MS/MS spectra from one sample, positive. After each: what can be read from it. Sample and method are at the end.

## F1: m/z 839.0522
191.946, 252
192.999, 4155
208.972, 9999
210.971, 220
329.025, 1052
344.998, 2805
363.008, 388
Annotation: No annotation. Retention time: 1.7 min.

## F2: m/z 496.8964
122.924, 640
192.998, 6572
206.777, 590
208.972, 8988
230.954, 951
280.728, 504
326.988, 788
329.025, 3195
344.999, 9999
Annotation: No annotation. Retention time: 1.6 min.

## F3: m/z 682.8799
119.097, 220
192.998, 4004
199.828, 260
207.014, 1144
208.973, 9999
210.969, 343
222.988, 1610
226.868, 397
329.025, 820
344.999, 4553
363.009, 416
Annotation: Unknown. Retention time: 1.7 min.

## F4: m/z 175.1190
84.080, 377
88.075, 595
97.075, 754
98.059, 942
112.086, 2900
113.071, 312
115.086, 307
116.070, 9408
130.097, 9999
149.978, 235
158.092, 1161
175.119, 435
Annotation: [M+H]+ of C6H14N4O2: Arginine, NC(N)=NCCCC(N)C(=O)O. Estimated probability 0.91. Retention time: 1.7 min.
Possible structures for C6H14N4O2 [M+H]+ (probability): Arginine, NC(N)=NCCCC(N)C(=O)O (0.91); something else (0.09)
Peaks: 88.075: C4H10NO+ (C2H5N3O lost); 97.075: C5H9N2+ (CH6N2O2 lost); 98.059: C5H8NO+ (CH7N3O lost); 112.086: C5H10N3+ (CH5NO2 lost); 116.070: C5H10NO2+ (CH5N3 lost); 130.097: C5H12N3O+ (CH3NO lost); 158.092: C6H12N3O2+ (NH3 lost); 175.119: C6H15N4O2+ (precursor)

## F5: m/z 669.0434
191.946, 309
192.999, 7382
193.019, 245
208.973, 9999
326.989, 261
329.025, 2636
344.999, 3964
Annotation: Not annotated. Retention time: 1.7 min.

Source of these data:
Species: Sorghum bicolor
Mass spectrometer: Orbitrap Fusion
Method: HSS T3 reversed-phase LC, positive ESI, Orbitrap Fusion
Strain: accession PI29
Material: root
Study: Sorghum Root Metabolomics
